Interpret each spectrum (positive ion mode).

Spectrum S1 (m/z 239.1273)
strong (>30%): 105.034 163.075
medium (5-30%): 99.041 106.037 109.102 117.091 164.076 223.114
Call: C13H19O4+; most likely C13H18O4 as [M+H]+. No structure assigned. Class: Benzene and substituted derivatives. Confidence 0.99. Elutes at 246 s.
Candidates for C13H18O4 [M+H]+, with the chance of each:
- 1-(2-hydroxypropoxy)propan-2-yl benzoate, CC(O)COCC(C)OC(=O)c1ccccc1 0.30
- 3-(3-hydroxypropoxy)propyl benzoate, O=C(OCCCOCCCO)c1ccccc1 0.12
- 2-(2-hydroxypropoxy)propyl benzoate, CC(O)COC(C)COC(=O)c1ccccc1 0.06
- 1-(1-hydroxypropan-2-yloxy)propan-2-yl benzoate, CC(CO)OCC(C)OC(=O)c1ccccc1 0.06
- 2-(1-hydroxypropan-2-yloxy)propyl benzoate, CC(CO)OC(C)COC(=O)c1ccccc1 0.03
- none of these 0.43
Peaks:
- 105.034: C7H5O+ loss of C6H14O3
- 109.102: C8H13+ loss of C5H6O4
- 117.091: C6H13O2+ loss of C7H6O2
- 163.075: C10H11O2+ loss of C3H8O2

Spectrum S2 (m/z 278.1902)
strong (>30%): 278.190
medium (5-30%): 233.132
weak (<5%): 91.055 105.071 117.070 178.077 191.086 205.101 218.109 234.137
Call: Composition C20H24N+; not identified further. Class: Dibenzocycloheptenes. Confidence 1.00. Elutes at 251 s.
Peaks:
- 91.055: C7H7+ loss of C13H17N
- 105.071: C8H9+ loss of C12H15N
- 117.070: C9H9+ loss of C11H15N
- 191.086: C15H11+ loss of C5H13N
- 205.101: C16H13+ loss of C4H11N
- 233.132: C18H17+ loss of C2H7N
- 278.190: C20H24N+ (precursor)

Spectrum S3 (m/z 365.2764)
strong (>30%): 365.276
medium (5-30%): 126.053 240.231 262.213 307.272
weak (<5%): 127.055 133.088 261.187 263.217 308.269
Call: [M+Na]+ of C19H38N2O3: Lauramidopropyl betaine, CCCCCCCCCCCC(=O)NCCC[N+](C)(C)CC(=O)[O-], or an isomer much like it. Class: Carboxylic acids and derivatives. Confidence 0.91. Elutes at 278 s.
Candidates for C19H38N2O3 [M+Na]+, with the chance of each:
- Lauramidopropyl betaine, CCCCCCCCCCCC(=O)NCCC[N+](C)(C)CC(=O)[O-] 0.91
- none of these 0.09
Peaks:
- 240.231: C15H30NO+ loss of C4H8NNaO2
- 262.213: C15H29NNaO+ loss of C4H9NO2
- 365.276: C19H38N2NaO3+ (precursor)

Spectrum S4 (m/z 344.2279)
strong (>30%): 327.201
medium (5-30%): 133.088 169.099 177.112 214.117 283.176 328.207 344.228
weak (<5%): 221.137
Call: C14H30O8, seen as [M+NH4]+; assigned to heptaethylene glycol, OCCOCCOCCOCCOCCOCCOCCO. Class: Organooxygen compounds. Confidence 0.93. Elutes at 137 s.
Candidates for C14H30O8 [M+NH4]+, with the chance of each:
- heptaethylene glycol, OCCOCCOCCOCCOCCOCCOCCO 0.93
- none of these 0.07
Peaks:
- 177.112: C8H17O4+ loss of C6H17NO4
- 283.176: C12H27O7+ loss of C2H7NO
- 327.201: C14H31O8+ loss of NH3
- 344.228: C14H34NO8+ (precursor)

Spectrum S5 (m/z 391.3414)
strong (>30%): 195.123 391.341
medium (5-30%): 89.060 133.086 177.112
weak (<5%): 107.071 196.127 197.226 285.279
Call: C22H47O5+; most likely C22H46O5 as [M+H]+. No structure assigned. Class: Organooxygen compounds. Confidence 0.99. Elutes at 446 s.
Candidates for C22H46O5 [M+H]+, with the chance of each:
- 2-[2-[2-(2-tetradecoxyethoxy)ethoxy]ethoxy]ethanol, CCCCCCCCCCCCCCOCCOCCOCCOCCO 0.48
- none of these 0.52
Peaks:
- 107.071: C4H11O3+
- 195.123: C8H19O5+ loss of C14H28
- 197.226: C14H29+ loss of C8H18O5
- 285.279: C18H37O2+ loss of C4H10O3
- 391.341: C22H47O5+ (precursor)

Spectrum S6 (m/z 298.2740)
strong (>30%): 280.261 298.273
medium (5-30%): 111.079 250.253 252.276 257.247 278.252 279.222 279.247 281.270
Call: Composition C18H36NO2+; not identified further. Confidence 0.96. Elutes at 298 s.
Candidates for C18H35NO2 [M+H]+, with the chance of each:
- Cassine, CC(=O)CCCCCCCCCCC1CCC(O)C(C)N1 0.12
- none of these 0.88
Peaks:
- 250.253: C17H32N+ loss of CH4O2
- 257.247: C16H33O2+ loss of C2H3N
- 280.261: C18H34NO+ loss of H2O
- 298.273: C18H36NO2+ (precursor)

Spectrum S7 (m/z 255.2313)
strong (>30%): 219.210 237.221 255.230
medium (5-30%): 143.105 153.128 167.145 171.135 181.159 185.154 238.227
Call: Composition C16H31O2+; not identified further. Confidence 1.00. Elutes at 430 s.
Peaks:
- 143.105: C8H15O2+ loss of C8H16
- 153.128: C10H17O+ loss of C6H14O
- 181.159: C12H21O+ loss of C4H10O
- 185.154: C11H21O2+ loss of C5H10
- 219.210: C16H27+ loss of 2 H2O
- 237.221: C16H29O+ loss of H2O
- 255.230: C16H31O2+ (precursor)

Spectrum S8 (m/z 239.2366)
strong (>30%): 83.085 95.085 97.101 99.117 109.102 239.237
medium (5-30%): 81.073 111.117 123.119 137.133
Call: Composition C16H31O+; not identified further. Class: Fatty Acyls. Confidence 1.00. Elutes at 460 s.
Peaks:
- 83.085: C6H11+ loss of C10H20O
- 95.085: C7H11+ loss of C9H20O
- 97.101: C7H13+ loss of C9H18O
- 99.117: C7H15+ loss of C9H16O
- 109.102: C8H13+ loss of C8H18O
- 111.117: C8H15+ loss of C8H16O
- 137.133: C10H17+ loss of C6H14O
- 239.237: C16H31O+ (precursor)

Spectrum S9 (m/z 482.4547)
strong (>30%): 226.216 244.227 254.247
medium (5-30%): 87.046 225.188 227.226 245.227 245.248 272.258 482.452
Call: C30H60NO3+; most likely C30H59NO3 as [M+H]+. No structure assigned. Class: Fatty Acyls. Confidence 0.91. Elutes at 583 s.
Peaks:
- 226.216: C14H28NO+
- 244.227: C14H30NO2+
- 245.227: C18H29+
- 245.248: C15H33O2+
- 254.247: C16H32NO+
- 272.258: C16H34NO2+
- 482.452: C30H60NO3+ (precursor)

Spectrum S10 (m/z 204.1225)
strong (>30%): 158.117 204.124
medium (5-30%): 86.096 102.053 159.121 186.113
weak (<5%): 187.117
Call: Composition C9H18NO4+; not identified further. Class: Carboxylic acids and derivatives. Confidence 0.92. Elutes at 156 s.
Peaks:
- 86.096: C5H12N+ loss of C4H6O4
- 158.117: C8H16NO2+ loss of CH2O2
- 186.113: C9H16NO3+ loss of H2O
- 204.124: C9H18NO4+ (precursor)

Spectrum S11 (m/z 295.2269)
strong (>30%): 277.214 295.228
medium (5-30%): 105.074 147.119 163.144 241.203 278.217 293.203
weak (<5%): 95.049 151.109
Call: Composition C18H31O3+; not identified further. Confidence 0.98. Elutes at 374 s.
Peaks:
- 95.049: C6H7O+
- 277.214: C18H29O2+ loss of H2O
- 295.228: C18H31O3+ (precursor)

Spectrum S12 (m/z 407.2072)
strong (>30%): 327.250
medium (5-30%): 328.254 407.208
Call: C17H36NaO7S+; most likely C17H36O7S as [M+Na]+. No structure assigned. Class: Organic sulfuric acids and derivatives. Confidence 0.94. Elutes at 335 s.
Candidates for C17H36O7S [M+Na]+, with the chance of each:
- 2-[2-(2-undecoxyethoxy)ethoxy]ethyl hydrogen sulfate, CCCCCCCCCCCOCCOCCOCCOS(=O)(=O)O 0.46
- none of these 0.54
Peaks:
- 327.250: C17H36NaO4+ loss of SO3
- 407.208: C17H36NaO7S+ (precursor)

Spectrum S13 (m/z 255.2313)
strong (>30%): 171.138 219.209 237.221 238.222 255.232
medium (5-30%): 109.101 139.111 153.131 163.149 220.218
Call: Composition C16H31O2+; not identified further. Class: Lactones. Confidence 1.00. Elutes at 360 s.
Peaks:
- 109.101: C8H13+ loss of C8H18O2
- 139.111: C9H15O+ loss of C7H16O
- 171.138: C10H19O2+ loss of C6H12
- 219.209: C16H27+ loss of 2 H2O
- 237.221: C16H29O+ loss of H2O

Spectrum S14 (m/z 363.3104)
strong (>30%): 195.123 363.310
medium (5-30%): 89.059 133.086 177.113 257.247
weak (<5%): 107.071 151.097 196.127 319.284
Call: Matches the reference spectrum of 3,6,9,12-Tetraoxatetracosan-1-ol. Formula C20H42O5, ion [M+H]+, structure C(CCCCCCCCCCC)OCCOCCOCCOCCO. Chain isomers are possible. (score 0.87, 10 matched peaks). Elutes at 401 s.
Peaks:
- 151.097: C6H15O4+
- 195.123: C8H19O5+ loss of C12H24
- 257.247: C16H33O2+ loss of C4H10O3
- 363.310: C20H43O5+ (precursor)

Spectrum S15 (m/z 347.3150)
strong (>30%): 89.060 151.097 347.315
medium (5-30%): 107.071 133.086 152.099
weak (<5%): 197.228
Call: Composition C20H43O4+; not identified further. Confidence 1.00. Elutes at 445 s.
Peaks:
- 107.071: C4H11O3+
- 151.097: C6H15O4+ loss of C14H28
- 347.315: C20H43O4+ (precursor)

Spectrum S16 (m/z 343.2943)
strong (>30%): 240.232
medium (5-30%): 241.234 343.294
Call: Composition C19H39N2O3+; not identified further. Class: Carboxylic acids and derivatives. Confidence 1.00. Elutes at 275 s.
Peaks:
- 240.232: C15H30NO+ loss of C4H9NO2
- 343.294: C19H39N2O3+ (precursor)

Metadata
Species: Homo sapiens
Acquired on: maXis
Preparation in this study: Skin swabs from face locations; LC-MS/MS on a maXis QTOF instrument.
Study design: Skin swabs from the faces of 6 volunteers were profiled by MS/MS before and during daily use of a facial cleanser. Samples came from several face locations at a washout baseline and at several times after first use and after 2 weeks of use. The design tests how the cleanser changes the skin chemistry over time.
Treatment: Colgate facial cleanser
Material: facial skin swab
Time: day 14, 88 hours after use
Data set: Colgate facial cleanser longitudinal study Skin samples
